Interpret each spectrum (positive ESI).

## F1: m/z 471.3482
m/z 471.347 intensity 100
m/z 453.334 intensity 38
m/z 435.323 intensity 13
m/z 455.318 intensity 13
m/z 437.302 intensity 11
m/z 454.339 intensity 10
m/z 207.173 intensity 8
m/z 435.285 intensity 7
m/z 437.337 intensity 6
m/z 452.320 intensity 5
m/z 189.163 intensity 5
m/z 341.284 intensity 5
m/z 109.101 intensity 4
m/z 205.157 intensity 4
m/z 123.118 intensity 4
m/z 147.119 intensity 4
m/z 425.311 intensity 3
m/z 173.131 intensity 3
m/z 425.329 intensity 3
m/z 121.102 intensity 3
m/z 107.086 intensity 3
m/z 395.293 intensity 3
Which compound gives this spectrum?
Ion formula C30H47O4+; adduct and structure open. Confidence 0.98. RT = 282 s

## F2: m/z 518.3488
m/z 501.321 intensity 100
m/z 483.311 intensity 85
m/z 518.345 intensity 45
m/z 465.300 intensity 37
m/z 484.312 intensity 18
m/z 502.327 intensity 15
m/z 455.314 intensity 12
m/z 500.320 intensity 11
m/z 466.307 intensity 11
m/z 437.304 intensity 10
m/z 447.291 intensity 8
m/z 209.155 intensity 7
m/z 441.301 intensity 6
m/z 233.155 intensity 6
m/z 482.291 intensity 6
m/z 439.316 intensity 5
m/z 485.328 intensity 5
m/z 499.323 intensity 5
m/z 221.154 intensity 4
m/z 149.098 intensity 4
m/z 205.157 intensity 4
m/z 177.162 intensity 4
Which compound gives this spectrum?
Ion C30H48NO6+, likely [M+NH4]+ of C30H44O6; structure open. Confidence 0.93. RT = 277 s

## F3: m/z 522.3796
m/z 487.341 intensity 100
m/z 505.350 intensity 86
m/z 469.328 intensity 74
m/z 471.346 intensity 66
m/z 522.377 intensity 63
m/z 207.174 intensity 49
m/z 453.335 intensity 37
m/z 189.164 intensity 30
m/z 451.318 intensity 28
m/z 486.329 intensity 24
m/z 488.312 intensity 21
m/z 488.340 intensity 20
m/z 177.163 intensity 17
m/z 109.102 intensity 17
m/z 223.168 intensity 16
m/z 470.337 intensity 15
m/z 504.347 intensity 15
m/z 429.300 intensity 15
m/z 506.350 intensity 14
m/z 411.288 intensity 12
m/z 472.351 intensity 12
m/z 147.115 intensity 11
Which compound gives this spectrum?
Ion formula C30H52NO6+; adduct and structure open. Confidence 0.97. RT = 281 s

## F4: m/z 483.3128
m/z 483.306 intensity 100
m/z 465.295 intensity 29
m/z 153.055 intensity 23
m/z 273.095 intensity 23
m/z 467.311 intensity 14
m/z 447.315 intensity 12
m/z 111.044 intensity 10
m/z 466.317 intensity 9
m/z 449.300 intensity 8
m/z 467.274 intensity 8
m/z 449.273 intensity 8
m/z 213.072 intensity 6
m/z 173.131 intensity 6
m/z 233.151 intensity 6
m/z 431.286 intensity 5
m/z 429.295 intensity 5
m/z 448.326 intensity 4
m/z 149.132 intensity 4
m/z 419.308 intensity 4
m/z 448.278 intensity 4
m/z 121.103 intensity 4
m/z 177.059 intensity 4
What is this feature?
No confident match or formula. RT = 307 s

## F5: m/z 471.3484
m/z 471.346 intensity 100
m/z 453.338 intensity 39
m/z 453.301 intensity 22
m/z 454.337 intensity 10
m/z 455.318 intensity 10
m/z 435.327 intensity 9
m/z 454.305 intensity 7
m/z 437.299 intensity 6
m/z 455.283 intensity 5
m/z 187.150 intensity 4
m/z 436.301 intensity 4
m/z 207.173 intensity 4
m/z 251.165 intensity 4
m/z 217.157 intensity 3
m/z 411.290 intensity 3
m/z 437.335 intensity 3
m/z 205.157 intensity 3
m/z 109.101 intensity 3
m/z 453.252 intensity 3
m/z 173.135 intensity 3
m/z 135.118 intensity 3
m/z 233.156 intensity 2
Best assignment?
Ion formula C30H47O4+; adduct and structure open. Confidence 0.98. RT = 265 s

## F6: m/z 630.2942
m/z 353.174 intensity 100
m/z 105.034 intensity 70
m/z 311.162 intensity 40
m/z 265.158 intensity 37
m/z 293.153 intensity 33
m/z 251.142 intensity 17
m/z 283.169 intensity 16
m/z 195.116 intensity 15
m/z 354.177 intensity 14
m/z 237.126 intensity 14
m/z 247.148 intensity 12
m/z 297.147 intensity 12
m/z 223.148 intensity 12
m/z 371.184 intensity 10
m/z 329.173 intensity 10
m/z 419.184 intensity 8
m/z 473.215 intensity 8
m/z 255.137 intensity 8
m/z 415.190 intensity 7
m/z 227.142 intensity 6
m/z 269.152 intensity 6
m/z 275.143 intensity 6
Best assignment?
Ion C33H44NO11+, likely [M+NH4]+ of C33H40O11; structure open. Confidence 1.00. RT = 329 s

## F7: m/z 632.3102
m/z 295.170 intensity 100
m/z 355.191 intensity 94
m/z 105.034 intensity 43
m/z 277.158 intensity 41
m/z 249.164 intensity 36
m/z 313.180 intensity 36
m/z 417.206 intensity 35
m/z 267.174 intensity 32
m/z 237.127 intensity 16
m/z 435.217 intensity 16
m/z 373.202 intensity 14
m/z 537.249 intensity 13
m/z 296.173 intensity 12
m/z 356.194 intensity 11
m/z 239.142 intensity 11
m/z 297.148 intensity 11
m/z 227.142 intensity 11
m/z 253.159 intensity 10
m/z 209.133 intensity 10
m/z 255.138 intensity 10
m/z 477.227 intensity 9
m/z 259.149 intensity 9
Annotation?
Ion C33H46NO11+, likely [M+NH4]+ of C33H42O11; structure open. Confidence 0.98. RT = 248 s

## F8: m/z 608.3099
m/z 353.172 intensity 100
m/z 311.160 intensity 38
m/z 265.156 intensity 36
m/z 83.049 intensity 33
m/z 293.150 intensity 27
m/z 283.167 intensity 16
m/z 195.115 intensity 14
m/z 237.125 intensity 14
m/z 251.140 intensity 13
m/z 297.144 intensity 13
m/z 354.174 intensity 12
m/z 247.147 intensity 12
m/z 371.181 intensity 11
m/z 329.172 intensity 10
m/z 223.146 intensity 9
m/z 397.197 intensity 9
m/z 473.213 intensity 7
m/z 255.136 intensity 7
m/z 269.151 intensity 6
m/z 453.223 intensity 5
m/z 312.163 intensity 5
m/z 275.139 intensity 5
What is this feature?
Unknown. RT = 315 s

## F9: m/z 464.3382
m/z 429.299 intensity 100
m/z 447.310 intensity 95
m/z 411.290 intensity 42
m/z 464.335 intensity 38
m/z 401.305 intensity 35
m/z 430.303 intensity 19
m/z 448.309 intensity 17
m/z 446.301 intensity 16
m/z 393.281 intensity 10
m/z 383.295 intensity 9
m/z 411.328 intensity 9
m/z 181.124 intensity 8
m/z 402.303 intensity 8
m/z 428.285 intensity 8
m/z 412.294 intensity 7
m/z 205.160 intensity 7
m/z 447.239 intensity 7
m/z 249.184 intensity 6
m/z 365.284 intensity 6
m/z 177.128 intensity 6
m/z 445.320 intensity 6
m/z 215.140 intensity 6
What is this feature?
Ion C27H46NO5+, likely [M+NH4]+ of C27H42O5; structure open. Confidence 0.92. RT = 252 s.
Ranked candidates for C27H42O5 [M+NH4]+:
CC(CCC(=O)O)C1CCC2(C)C3C(=O)CC4C(C)(C)C(O)CCC4(C)C3C(=O)CC12C (11%)
something else (89%)

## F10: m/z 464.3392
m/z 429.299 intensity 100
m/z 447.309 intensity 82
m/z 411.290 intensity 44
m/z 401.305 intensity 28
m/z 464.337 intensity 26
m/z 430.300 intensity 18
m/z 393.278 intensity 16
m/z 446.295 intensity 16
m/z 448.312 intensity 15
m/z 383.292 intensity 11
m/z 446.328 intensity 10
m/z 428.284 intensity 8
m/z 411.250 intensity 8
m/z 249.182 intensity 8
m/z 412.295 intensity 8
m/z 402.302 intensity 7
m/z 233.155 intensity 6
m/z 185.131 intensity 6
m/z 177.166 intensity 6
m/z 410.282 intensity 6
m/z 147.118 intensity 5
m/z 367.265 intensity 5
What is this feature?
Ion formula C27H46NO5+; adduct and structure open. Confidence 0.99. RT = 267 s

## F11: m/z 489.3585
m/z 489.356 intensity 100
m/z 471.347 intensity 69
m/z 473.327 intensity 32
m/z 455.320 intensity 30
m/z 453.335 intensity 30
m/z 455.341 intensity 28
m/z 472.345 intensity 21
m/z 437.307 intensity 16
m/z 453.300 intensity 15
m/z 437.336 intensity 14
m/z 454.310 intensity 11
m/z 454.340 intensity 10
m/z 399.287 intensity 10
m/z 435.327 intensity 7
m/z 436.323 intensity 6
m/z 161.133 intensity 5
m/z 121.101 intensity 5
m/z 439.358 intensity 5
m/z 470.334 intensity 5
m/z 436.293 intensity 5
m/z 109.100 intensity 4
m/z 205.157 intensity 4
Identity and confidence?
Ion formula C30H49O5+; adduct and structure open. Another ion of the same compound would help confirm this. Confidence 0.93. RT = 269 s

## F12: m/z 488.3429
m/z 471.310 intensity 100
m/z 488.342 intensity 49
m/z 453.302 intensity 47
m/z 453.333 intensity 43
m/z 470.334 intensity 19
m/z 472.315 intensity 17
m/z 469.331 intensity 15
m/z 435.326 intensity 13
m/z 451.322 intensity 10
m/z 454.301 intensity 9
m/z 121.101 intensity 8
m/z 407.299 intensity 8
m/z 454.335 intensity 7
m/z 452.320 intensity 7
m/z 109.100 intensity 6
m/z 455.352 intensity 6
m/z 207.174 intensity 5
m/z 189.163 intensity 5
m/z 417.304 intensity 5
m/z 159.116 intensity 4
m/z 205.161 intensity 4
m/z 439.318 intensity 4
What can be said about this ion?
Unassigned. RT = 283 s

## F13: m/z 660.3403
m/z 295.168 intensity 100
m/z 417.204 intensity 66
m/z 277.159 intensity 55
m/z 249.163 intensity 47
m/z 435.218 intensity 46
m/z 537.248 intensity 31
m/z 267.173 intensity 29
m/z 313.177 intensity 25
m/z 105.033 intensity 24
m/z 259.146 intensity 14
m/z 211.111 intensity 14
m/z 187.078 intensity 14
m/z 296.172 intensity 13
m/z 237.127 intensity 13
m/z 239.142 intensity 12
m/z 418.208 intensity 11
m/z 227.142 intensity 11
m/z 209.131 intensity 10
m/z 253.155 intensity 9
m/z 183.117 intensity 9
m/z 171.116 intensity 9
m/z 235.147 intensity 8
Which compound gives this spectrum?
Ion C35H50NO11+, likely [M+NH4]+ of C35H46O11; structure open. Confidence 0.98. RT = 330 s

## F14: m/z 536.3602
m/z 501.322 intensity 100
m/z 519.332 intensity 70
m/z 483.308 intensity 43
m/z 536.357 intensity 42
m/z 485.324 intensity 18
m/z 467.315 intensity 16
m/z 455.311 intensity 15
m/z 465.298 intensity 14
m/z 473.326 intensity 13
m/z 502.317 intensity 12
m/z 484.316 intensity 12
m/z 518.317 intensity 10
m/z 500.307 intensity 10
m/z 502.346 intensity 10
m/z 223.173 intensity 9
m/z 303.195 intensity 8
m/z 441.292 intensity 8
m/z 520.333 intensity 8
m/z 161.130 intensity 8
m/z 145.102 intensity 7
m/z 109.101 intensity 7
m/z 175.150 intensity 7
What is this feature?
Ion C30H50NO7+, likely [M+NH4]+ of C30H46O7; structure open. Confidence 0.91. RT = 279 s

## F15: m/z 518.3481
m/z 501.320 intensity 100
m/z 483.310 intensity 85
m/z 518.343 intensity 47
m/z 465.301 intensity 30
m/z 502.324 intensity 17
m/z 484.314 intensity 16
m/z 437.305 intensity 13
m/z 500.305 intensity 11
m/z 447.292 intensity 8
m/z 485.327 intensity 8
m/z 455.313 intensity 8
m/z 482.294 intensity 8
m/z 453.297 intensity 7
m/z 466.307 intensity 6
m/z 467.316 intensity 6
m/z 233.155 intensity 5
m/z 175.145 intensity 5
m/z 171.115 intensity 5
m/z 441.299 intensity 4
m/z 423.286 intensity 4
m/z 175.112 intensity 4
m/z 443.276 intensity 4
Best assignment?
Ion C30H48NO6+, likely [M+NH4]+ of C30H44O6; structure open. Confidence 0.93. RT = 262 s

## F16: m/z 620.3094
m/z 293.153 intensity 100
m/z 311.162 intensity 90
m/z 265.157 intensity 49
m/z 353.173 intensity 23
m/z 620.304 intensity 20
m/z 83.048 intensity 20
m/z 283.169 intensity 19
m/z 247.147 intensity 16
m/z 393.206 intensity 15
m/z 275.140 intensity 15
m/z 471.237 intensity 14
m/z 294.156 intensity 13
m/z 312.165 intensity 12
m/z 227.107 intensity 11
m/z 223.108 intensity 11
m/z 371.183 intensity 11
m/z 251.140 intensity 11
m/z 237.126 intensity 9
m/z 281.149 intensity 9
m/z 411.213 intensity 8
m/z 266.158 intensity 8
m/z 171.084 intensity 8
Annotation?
Ion C32H46NO11+, likely [M+NH4]+ of C32H42O11; structure open. Likely class: Prenol lipids. Confidence 0.94. RT = 324 s

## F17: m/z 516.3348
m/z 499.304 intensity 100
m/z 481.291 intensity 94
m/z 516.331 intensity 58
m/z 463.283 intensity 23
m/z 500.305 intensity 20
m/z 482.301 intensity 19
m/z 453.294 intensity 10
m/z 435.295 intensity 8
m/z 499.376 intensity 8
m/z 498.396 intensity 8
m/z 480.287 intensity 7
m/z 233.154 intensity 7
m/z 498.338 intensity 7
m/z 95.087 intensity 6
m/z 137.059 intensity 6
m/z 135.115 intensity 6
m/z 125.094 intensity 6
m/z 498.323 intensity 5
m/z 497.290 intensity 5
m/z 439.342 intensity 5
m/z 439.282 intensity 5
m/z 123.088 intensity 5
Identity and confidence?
Ion formula C30H46NO6+; adduct and structure open. Confidence 0.92. RT = 263 s

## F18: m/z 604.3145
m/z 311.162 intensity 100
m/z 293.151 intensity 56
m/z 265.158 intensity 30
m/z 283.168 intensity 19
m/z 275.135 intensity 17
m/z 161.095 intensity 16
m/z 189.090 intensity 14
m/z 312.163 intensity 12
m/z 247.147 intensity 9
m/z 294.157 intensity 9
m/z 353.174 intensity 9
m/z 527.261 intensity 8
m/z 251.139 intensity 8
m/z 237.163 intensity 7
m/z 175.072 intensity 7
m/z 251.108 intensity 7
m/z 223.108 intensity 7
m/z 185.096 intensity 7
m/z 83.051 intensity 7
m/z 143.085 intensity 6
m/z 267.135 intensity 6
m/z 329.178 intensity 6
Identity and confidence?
Ion C32H46NO10+, likely [M+NH4]+ of C32H42O10; structure open. Likely class: Prenol lipids. Confidence 0.97. RT = 326 s

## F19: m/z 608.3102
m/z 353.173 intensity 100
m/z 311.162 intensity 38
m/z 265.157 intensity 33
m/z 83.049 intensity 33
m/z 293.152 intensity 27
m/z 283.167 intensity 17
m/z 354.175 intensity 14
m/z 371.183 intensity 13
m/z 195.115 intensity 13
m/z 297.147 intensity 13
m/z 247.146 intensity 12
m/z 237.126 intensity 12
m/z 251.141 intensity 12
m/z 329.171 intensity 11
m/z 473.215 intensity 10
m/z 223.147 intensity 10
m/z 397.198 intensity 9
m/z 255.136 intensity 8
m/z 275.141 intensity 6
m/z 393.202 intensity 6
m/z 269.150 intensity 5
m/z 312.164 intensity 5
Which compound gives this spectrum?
Ion C31H46NO11+, likely [M+NH4]+ of C31H42O11; structure open. Confidence 0.92. RT = 318 s

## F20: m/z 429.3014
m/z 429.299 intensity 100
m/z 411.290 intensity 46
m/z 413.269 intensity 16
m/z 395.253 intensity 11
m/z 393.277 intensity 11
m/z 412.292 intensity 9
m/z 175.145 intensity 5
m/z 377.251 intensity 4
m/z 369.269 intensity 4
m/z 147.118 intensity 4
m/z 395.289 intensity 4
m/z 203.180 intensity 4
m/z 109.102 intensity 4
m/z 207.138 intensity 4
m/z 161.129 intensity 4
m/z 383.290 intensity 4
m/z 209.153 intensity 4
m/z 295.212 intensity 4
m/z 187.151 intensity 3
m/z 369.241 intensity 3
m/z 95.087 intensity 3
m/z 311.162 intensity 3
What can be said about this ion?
Ion formula C27H41O4+; adduct and structure open. Confidence 0.98. RT = 288 s

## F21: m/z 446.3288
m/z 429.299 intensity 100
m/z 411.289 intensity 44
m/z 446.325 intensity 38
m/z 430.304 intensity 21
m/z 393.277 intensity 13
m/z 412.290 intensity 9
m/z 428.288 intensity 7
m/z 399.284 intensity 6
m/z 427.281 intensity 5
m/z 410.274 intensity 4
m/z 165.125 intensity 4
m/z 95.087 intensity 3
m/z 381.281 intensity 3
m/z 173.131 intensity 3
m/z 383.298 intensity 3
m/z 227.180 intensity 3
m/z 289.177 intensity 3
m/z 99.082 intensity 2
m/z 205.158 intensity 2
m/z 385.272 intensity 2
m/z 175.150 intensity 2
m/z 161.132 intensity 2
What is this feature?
Ion formula C27H44NO4+; adduct and structure open. Another ion of the same compound would help confirm this. Confidence 0.94. RT = 282 s

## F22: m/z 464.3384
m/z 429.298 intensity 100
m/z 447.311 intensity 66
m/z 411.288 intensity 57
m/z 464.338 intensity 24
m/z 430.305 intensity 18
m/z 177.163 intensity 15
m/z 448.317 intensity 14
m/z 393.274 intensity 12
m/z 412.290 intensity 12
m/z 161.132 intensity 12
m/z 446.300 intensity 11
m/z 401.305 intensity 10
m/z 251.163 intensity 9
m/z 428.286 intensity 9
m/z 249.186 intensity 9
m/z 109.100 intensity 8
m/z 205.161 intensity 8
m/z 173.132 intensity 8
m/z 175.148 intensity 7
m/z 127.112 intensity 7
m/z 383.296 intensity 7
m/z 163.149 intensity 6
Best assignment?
Ion formula C27H46NO5+; adduct and structure open. Confidence 1.00. RT = 283 s

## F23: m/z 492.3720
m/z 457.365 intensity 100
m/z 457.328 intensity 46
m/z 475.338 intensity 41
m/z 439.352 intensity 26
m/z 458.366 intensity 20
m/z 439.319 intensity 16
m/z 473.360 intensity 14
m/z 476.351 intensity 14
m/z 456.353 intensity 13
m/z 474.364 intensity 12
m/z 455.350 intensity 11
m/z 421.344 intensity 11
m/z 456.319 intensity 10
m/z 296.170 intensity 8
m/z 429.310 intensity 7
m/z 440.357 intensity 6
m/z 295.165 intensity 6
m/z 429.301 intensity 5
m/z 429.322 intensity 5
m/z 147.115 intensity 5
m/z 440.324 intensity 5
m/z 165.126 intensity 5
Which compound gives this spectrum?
Not annotated. RT = 324 s

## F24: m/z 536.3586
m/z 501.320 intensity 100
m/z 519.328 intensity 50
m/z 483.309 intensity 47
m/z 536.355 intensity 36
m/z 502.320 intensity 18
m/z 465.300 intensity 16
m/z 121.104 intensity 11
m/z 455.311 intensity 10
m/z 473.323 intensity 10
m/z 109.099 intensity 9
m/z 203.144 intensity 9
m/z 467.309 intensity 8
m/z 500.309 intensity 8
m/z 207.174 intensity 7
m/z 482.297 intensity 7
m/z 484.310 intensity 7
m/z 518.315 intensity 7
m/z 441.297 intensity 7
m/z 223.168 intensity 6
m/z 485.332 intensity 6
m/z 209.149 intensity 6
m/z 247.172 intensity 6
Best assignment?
Ion C30H50NO7+, likely [M+NH4]+ of C30H46O7; structure open. Confidence 0.92. RT = 250 s

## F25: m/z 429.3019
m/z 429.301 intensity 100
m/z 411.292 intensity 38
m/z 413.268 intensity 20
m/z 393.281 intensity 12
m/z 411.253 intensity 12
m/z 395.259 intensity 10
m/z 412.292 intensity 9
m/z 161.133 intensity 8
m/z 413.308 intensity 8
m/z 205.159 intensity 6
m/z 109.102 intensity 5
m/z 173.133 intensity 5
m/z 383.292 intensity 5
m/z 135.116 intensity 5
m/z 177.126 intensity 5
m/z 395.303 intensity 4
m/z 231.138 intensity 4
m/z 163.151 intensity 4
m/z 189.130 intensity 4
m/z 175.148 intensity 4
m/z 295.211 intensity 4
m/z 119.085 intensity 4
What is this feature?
Ion formula C27H41O4+; adduct and structure open. Confidence 0.94. RT = 272 s

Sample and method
Source given for the study: eudicotyledons
Acquired on: Maxis II q-TOF
Preparation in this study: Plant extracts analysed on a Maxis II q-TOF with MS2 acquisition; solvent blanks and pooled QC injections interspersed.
Project: Various plant parts
